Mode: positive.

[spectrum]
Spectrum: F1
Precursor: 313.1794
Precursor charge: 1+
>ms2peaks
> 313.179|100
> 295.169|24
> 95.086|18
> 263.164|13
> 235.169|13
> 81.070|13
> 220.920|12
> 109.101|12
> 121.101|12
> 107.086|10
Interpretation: Composition C20H25O3+; not identified further. (p = 1.00). RT 9.3 min.
Peak assignments: 81.070 = C6H9+; 95.086 = C7H11+; 107.086 = C8H11+; 109.101 = C8H13+; 121.101 = C9H13+; 263.164 = C16H23O3+ (loss of C4H2); 295.169 = C20H23O2+ (loss of H2O); 313.179 = C20H25O3+ precursor

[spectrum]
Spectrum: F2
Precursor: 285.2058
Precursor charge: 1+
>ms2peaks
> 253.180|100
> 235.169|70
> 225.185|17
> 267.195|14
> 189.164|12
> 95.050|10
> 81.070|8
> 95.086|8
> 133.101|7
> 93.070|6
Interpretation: C16H29O4+; most likely C16H28O4 as [M+H]+. No structure assigned. (p = 0.95). RT 9.3 min.
Peak assignments: 81.070 = C6H9+; 93.070 = C7H9+; 95.050 = C6H7O+; 95.086 = C7H11+; 133.101 = C10H13+; 189.164 = C14H21+ (loss of C2H8O4); 225.185 = C14H25O2+ (loss of C2H4O2); 235.169 = C15H23O2+ (loss of CH6O2); 253.180 = C15H25O3+ (loss of CH4O); 267.195 = C16H27O3+ (loss of H2O)

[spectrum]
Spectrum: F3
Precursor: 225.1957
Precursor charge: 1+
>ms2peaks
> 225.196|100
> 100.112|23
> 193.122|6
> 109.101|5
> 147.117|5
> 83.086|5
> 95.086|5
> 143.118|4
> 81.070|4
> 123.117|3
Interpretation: C13H25N2O+; most likely C13H24N2O as [M+H]+. No structure assigned. (p = 0.98). RT 9.3 min.
Chance of each structure for C13H24N2O [M+H]+: 10% Dicyclohexylurea, O=C(NC1CCCCC1)NC1CCCCC1; 90% not listed
Peak assignments: 81.070 = C6H9+; 83.086 = C6H11+; 95.086 = C7H11+; 100.112 = C6H14N+; 109.101 = C8H13+; 123.117 = C9H15+; 143.118 = C7H15N2O+ (loss of C6H10); 147.117 = C11H15+ (loss of C2H10N2O); 225.196 = C13H25N2O+ precursor

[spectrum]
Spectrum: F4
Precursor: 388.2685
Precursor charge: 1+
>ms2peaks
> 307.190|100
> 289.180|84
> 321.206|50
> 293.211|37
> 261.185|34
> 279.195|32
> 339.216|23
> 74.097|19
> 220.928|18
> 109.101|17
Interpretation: C20H38NO6+; most likely C20H34O6 as [M+NH4]+. No structure assigned. (p = 0.95). RT 9.5 min.
Peak assignments: 109.101 = C8H13+; 261.185 = C17H25O2+; 279.195 = C17H27O3+; 289.180 = C18H25O3+ (loss of C2H13NO3); 293.211 = C18H29O3+ (loss of C2H9NO3); 307.190 = C18H27O4+ (loss of C2H11NO2); 321.206 = C19H29O4+ (loss of CH9NO2); 339.216 = C19H31O5+ (loss of CH7NO)

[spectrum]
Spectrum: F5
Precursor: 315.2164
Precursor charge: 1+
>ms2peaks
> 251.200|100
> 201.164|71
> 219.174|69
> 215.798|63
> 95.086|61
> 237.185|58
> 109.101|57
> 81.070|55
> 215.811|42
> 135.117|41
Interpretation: C17H31O5+; most likely C17H30O5 as [M+H]+. No structure assigned. (p = 0.92). RT 9.1 min.
Peak assignments: 81.070 = C6H9+; 95.086 = C7H11+; 109.101 = C8H13+; 135.117 = C10H15+; 201.164 = C15H21+; 219.174 = C15H23O+ (loss of C2H8O4); 237.185 = C15H25O2+ (loss of C2H6O3); 251.200 = C16H27O2+ (loss of CH2O2 + H2O)

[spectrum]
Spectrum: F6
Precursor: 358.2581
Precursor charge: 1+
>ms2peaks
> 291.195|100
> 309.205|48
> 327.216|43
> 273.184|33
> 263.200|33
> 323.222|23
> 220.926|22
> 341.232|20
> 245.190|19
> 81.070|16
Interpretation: C19H36NO5+; most likely C19H32O5 as [M+NH4]+. No structure assigned. (p = 0.94). RT 9.3 min.
Peak assignments: 81.070 = C6H9+; 245.190 = C17H25O+; 263.200 = C17H27O2+ (loss of C2H9NO3); 291.195 = C18H27O3+ (loss of CH9NO2); 323.222 = C19H31O4+ (loss of H2O + NH3); 341.232 = C19H33O5+ (loss of NH3)

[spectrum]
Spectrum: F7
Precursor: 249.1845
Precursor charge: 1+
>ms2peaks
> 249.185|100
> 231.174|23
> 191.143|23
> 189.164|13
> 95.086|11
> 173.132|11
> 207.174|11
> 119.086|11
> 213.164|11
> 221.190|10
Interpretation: Composition C16H25O2+; not identified further. (p = 1.00). RT 9.1 min.
Peak assignments: 95.086 = C7H11+; 119.086 = C9H11+; 173.132 = C13H17+ (loss of C3H8O2); 189.164 = C14H21+ (loss of C2H4O2); 191.143 = C13H19O+ (loss of C3H6O); 207.174 = C14H23O+ (loss of C2H2O); 213.164 = C16H21+ (loss of 2 H2O); 221.190 = C15H25O+ (loss of CO); 231.174 = C16H23O+ (loss of H2O); 249.185 = C16H25O2+ precursor

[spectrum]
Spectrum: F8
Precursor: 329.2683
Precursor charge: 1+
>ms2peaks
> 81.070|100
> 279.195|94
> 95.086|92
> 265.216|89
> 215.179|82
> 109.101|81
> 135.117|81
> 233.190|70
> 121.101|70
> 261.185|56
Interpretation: Composition C19H37O4+; not identified further. (p = 1.00). RT 9.4 min.
Peak assignments: 81.070 = C6H9+; 95.086 = C7H11+; 109.101 = C8H13+; 121.101 = C9H13+; 135.117 = C10H15+; 215.179 = C16H23+; 233.190 = C16H25O+ (loss of C3H12O3); 265.216 = C17H29O2+ (loss of C2H8O2)

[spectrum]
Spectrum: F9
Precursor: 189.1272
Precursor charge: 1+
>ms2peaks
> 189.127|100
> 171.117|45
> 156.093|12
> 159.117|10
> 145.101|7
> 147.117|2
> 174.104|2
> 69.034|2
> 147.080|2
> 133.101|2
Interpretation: Composition C13H17O+; not identified further. (p = 1.00). RT 9.3 min.
Peak assignments: 69.034 = C4H5O+; 145.101 = C11H13+ (loss of C2H4O); 147.117 = C11H15+ (loss of C2H2O); 156.093 = C12H12+•; 159.117 = C12H15+ (loss of CH2O); 171.117 = C13H15+ (loss of H2O); 189.127 = C13H17O+ precursor

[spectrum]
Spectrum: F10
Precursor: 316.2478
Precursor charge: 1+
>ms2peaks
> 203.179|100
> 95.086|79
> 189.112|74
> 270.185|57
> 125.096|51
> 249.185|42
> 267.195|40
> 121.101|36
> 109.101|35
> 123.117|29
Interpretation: Composition C17H34NO4+; not identified further. (p = 1.00). RT 9.2 min.
Peak assignments: 95.086 = C7H11+; 109.101 = C8H13+; 121.101 = C9H13+; 123.117 = C9H15+; 125.096 = C8H13O+; 189.112 = C9H17O4+; 203.179 = C15H23+; 249.185 = C16H25O2+ (loss of CH9NO2); 267.195 = C16H27O3+ (loss of CH7NO)

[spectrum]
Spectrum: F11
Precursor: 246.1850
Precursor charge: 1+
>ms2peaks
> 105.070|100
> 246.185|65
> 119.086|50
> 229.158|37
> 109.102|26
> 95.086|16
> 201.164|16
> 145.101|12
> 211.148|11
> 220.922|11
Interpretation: Composition C16H24NO+; not identified further. (p = 1.00). RT 9.2 min.
Peak assignments: 95.086 = C7H11+; 105.070 = C8H9+; 109.102 = C8H13+; 119.086 = C9H11+; 145.101 = C11H13+; 201.164 = C15H21+ (loss of CH3NO); 211.148 = C16H19+ (loss of H2O + NH3); 229.158 = C16H21O+ (loss of NH3); 246.185 = C16H24NO+ precursor

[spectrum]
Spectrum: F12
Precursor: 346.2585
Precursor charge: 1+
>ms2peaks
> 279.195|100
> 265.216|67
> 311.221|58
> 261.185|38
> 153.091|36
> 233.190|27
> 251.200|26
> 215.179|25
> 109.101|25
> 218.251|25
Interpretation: Composition C18H36NO5+; not identified further. (p = 1.00). RT 9.4 min.
Peak assignments: 109.101 = C8H13+; 153.091 = C9H13O2+; 215.179 = C16H23+; 233.190 = C16H25O+; 251.200 = C16H27O2+ (loss of C2H9NO3); 261.185 = C17H25O2+ (loss of CH11NO3); 265.216 = C17H29O2+ (loss of CH7NO3); 279.195 = C17H27O3+ (loss of CH9NO2); 311.221 = C18H31O4+ (loss of H2O + NH3)

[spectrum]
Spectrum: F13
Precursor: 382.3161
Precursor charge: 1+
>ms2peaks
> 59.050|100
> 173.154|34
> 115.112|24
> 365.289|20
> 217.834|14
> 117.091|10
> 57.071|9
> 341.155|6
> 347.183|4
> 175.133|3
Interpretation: C19H44NO6+; most likely C19H40O6 as [M+NH4]+. No structure assigned. Likely class: Organooxygen compounds. (p = 0.96). RT 9.2 min.
Chance of each structure for C19H40O6 [M+NH4]+: 21% 5,8,11,14-tetramethyl-4,7,10,13,16-pentaoxaicosan-2-ol, CCCCOCC(C)OCC(C)OCC(C)OCC(C)OCC(C)O; 10% CCCCOC(C)COC(C)COC(C)COC(C)COC(C)CO; 6% CC(C)COC(C)COC(C)COC(C)COC(C)COC(C)CO; 63% not listed
Peak assignments: 57.071 = C4H9+; 59.050 = C3H7O+; 115.112 = C7H15O+; 117.091 = C6H13O2+; 173.154 = C10H21O2+; 365.289 = C19H41O6+ (loss of NH3)

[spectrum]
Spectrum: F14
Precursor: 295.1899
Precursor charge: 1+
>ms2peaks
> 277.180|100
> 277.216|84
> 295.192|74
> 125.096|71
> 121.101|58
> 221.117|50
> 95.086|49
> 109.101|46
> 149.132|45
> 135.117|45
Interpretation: Composition C17H27O4+; not identified further. (p = 0.98). RT 9.2 min.
Peak assignments: 95.086 = C7H11+; 109.101 = C8H13+; 121.101 = C9H13+; 125.096 = C8H13O+; 135.117 = C10H15+; 149.132 = C11H17+; 221.117 = C13H17O3+ (loss of C4H10O); 277.180 = C17H25O3+ (loss of H2O); 295.192 = C17H27O4+ precursor

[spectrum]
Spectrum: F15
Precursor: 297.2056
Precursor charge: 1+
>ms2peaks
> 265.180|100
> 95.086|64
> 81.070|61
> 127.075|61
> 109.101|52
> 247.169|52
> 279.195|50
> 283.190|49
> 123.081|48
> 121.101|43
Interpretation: Composition C17H29O4+; not identified further. (p = 0.98). RT 9.4 min.
Peak assignments: 81.070 = C6H9+; 95.086 = C7H11+; 109.101 = C8H13+; 121.101 = C9H13+; 123.081 = C8H11O+; 127.075 = C7H11O2+; 247.169 = C16H23O2+ (loss of CH6O2); 265.180 = C16H25O3+ (loss of CH4O); 279.195 = C17H27O3+ (loss of H2O)

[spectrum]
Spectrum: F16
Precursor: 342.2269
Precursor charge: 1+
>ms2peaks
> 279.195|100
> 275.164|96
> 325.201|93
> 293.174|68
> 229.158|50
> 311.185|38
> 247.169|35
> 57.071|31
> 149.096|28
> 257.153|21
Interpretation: Composition C18H32NO5+; not identified further. (p = 1.00). RT 9.5 min.
Peak assignments: 57.071 = C4H9+; 149.096 = C10H13O+; 229.158 = C16H21O+; 247.169 = C16H23O2+ (loss of C2H9NO3); 257.153 = C17H21O2+ (loss of CH11NO3); 275.164 = C17H23O3+ (loss of CH9NO2); 279.195 = C17H27O3+ (loss of CH5NO2); 293.174 = C17H25O4+ (loss of CH7NO); 311.185 = C17H27O5+ (loss of CH5N); 325.201 = C18H29O5+ (loss of NH3)

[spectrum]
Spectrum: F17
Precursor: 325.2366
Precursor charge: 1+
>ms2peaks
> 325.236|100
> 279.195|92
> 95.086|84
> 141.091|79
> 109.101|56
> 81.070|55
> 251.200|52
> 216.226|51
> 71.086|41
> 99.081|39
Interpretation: Composition C19H33O4+; not identified further. (p = 0.99). RT 9.2 min.
Peak assignments: 71.086 = C5H11+; 81.070 = C6H9+; 95.086 = C7H11+; 99.081 = C6H11O+; 109.101 = C8H13+; 141.091 = C8H13O2+; 251.200 = C16H27O2+ (loss of C3H6O2); 279.195 = C17H27O3+ (loss of C2H6O); 325.236 = C19H33O4+ precursor

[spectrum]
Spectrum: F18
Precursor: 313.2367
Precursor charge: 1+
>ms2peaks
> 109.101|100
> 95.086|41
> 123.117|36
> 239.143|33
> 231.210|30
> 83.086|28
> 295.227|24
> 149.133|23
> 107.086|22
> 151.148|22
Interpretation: C18H33O4+; most likely C18H32O4 as [M+H]+. No structure assigned. (p = 0.80). RT 9.1 min.
Peak assignments: 83.086 = C6H11+; 95.086 = C7H11+; 107.086 = C8H11+; 109.101 = C8H13+; 123.117 = C9H15+; 149.133 = C11H17+; 151.148 = C11H19+; 231.210 = C17H27+ (loss of CH6O4); 295.227 = C18H31O3+ (loss of H2O)

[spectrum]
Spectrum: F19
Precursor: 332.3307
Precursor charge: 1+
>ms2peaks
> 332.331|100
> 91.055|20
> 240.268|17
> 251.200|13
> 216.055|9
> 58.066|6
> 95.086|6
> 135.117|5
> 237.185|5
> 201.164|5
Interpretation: Composition C23H42N+; not identified further. Likely class: Benzene and substituted derivatives. (p = 0.99). RT 9.2 min.
Peak assignments: 58.066 = C3H8N+; 91.055 = C7H7+; 95.086 = C7H11+; 135.117 = C10H15+; 240.268 = C16H34N+ (loss of C7H8); 332.331 = C23H42N+ precursor

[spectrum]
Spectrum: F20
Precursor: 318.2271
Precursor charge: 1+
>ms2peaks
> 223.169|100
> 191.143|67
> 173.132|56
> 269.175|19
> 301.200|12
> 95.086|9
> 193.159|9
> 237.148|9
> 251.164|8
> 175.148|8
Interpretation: Composition C16H32NO5+; not identified further. (p = 1.00). RT 9.1 min.
Peak assignments: 95.086 = C7H11+; 173.132 = C13H17+; 175.148 = C13H19+; 191.143 = C13H19O+; 193.159 = C13H21O+; 223.169 = C14H23O2+ (loss of C2H9NO3); 237.148 = C14H21O3+ (loss of C2H11NO2); 251.164 = C15H23O3+ (loss of CH9NO2); 269.175 = C15H25O4+ (loss of CH7NO); 301.200 = C16H29O5+ (loss of NH3)

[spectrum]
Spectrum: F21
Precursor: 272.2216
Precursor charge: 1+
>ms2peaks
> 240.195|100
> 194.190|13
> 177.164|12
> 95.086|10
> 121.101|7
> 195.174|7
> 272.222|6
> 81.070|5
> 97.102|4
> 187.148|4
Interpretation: C15H30NO3+; most likely C15H29NO3 as [M+H]+. No structure assigned. (p = 0.99). RT 9.1 min.
Peak assignments: 81.070 = C6H9+; 95.086 = C7H11+; 121.101 = C9H13+; 177.164 = C13H21+ (loss of C2H9NO3); 194.190 = C13H24N+ (loss of C2H6O3); 195.174 = C13H23O+ (loss of C2H7NO2); 240.195 = C14H26NO2+ (loss of CH4O); 272.222 = C15H30NO3+ precursor

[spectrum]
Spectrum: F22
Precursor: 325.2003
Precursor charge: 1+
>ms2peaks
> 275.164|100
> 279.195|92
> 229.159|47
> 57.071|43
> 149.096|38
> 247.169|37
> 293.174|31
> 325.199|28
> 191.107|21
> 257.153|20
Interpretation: Composition C18H29O5+; not identified further. (p = 1.00). RT 9.5 min.
Peak assignments: 57.071 = C4H9+; 149.096 = C10H13O+; 191.107 = C12H15O2+; 229.159 = C16H21O+ (loss of C2H8O4); 247.169 = C16H23O2+ (loss of C2H6O3); 257.153 = C17H21O2+ (loss of CH8O3); 275.164 = C17H23O3+ (loss of CH6O2); 279.195 = C17H27O3+ (loss of CH2O2); 293.174 = C17H25O4+ (loss of CH4O); 325.199 = C18H29O5+ precursor

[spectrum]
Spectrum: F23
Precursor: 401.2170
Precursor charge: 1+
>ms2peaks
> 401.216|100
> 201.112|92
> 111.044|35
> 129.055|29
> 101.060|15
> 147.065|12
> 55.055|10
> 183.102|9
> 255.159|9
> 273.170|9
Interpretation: Composition C20H33O8+; not identified further. (p = 0.99). RT 9.1 min.
Peak assignments: 55.055 = C4H7+; 101.060 = C5H9O2+; 111.044 = C6H7O2+; 129.055 = C6H9O3+; 147.065 = C6H11O4+; 183.102 = C10H15O3+; 201.112 = C10H17O4+; 255.159 = C14H23O4+; 273.170 = C14H25O5+; 401.216 = C20H33O8+ precursor

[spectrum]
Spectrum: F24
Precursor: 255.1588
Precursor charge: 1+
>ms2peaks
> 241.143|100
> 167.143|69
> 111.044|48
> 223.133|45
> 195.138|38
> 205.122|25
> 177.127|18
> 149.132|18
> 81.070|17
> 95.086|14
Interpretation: Composition C14H23O4+; not identified further. Possibly formed in the source. (p = 1.00). RT 9.1 min.
Peak assignments: 81.070 = C6H9+; 95.086 = C7H11+; 111.044 = C6H7O2+; 149.132 = C11H17+; 167.143 = C11H19O+ (loss of C3H4O3); 177.127 = C12H17O+ (loss of C2H6O3); 195.138 = C12H19O2+ (loss of C2H4O2); 205.122 = C13H17O2+ (loss of CH6O2); 223.133 = C13H19O3+ (loss of CH4O); 241.143 = C13H21O4+ (loss of CH2)

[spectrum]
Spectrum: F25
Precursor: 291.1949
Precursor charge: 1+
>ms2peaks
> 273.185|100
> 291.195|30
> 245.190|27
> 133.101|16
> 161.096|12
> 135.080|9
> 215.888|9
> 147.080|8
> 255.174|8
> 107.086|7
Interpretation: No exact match. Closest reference: Prostaglandin A1, CCCCCC(O)C=CC1C=CC(=O)C1CCCCCCC(=O)O ([M+H-H2O]+ 319.2268), shifted by -28.0313 (-C2H4). Ion formula C18H27O3+. The link is tentative. RT 9.5 min.
Peak assignments: 107.086 = C8H11+; 133.101 = C10H13+; 135.080 = C9H11O+; 147.080 = C10H11O+; 161.096 = C11H13O+; 245.190 = C17H25O+ (loss of CH2O2); 255.174 = C18H23O+ (loss of 2 H2O); 273.185 = C18H25O2+ (loss of H2O); 291.195 = C18H27O3+ precursor

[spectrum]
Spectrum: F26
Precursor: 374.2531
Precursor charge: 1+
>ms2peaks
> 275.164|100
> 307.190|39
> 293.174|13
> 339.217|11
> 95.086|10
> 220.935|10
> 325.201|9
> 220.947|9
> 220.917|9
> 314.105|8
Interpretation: C19H36NO6+; most likely C19H32O6 as [M+NH4]+. No structure assigned. (p = 0.94). RT 9.3 min.
Peak assignments: 95.086 = C7H11+; 275.164 = C17H23O3+ (loss of C2H13NO3); 293.174 = C17H25O4+ (loss of C2H11NO2); 307.190 = C18H27O4+ (loss of CH9NO2); 325.201 = C18H29O5+ (loss of CH7NO); 339.217 = C19H31O5+ (loss of H2O + NH3)

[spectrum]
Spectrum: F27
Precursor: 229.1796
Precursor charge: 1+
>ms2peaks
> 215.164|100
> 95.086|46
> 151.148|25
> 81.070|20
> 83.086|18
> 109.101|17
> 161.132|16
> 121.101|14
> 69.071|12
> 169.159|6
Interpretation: C13H25O3+; most likely C13H24O3 as [M+H]+. No structure assigned. Likely class: Fatty Acyls. (p = 0.99). RT 9.4 min.
Peak assignments: 69.071 = C5H9+; 81.070 = C6H9+; 83.086 = C6H11+; 95.086 = C7H11+; 109.101 = C8H13+; 121.101 = C9H13+; 151.148 = C11H19+ (loss of C2H6O3); 161.132 = C12H17+ (loss of CH8O3); 169.159 = C11H21O+ (loss of C2H4O2); 215.164 = C12H23O3+ (loss of CH2)

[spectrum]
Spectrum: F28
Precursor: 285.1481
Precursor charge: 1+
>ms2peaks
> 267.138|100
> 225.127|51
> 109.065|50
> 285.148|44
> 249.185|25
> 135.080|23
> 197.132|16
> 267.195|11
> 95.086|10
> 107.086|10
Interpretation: Composition C18H21O3+; not identified further. (p = 0.98). RT 9.1 min.
Peak assignments: 95.086 = C7H11+; 107.086 = C8H11+; 109.065 = C7H9O+; 135.080 = C9H11O+; 197.132 = C15H17+ (loss of C3H4O3); 225.127 = C16H17O+ (loss of C2H4O2); 267.138 = C18H19O2+ (loss of H2O); 285.148 = C18H21O3+ precursor

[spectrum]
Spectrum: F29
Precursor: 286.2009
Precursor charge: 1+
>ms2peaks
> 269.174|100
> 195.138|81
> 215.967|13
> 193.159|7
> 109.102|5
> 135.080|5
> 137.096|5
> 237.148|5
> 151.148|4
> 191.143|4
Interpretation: Composition C15H28NO4+; not identified further. (p = 1.00). RT 9.2 min.
Peak assignments: 109.102 = C8H13+; 135.080 = C9H11O+; 137.096 = C9H13O+; 151.148 = C11H19+; 191.143 = C13H19O+ (loss of C2H9NO3); 193.159 = C13H21O+ (loss of C2H7NO3); 195.138 = C12H19O2+ (loss of C3H9NO2); 237.148 = C14H21O3+ (loss of CH7NO); 269.174 = C15H25O4+ (loss of NH3)

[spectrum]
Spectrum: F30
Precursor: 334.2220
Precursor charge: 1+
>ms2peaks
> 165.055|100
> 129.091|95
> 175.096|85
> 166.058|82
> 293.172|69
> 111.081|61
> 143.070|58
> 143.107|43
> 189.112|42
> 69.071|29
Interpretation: C16H32NO6+; most likely C16H28O6 as [M+NH4]+. No structure assigned. (p = 0.95). RT 9.3 min.
Peak assignments: 69.071 = C5H9+; 111.081 = C7H11O+; 129.091 = C7H13O2+; 143.070 = C7H11O3+; 143.107 = C8H15O2+; 165.055 = C9H9O3+; 175.096 = C8H15O4+; 189.112 = C9H17O4+

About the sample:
Species named by the depositors: Synechococcus and Environmental
Mass spectrometer: Q-Exactive HF
Study design: An interlaboratory comparison of dissolved organic matter (DOM) samples analysed by LC-MS/MS in one lab. Samples include environmental and Synechococcus-derived DOM extracts, with dilution or mixing series, plus blanks and a QC mix.
Preparation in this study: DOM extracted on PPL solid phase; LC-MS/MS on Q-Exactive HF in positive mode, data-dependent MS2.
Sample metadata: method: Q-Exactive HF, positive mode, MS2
Project: InterLab DOM Comparison Lab 8 - Raw and mzML files
Accession: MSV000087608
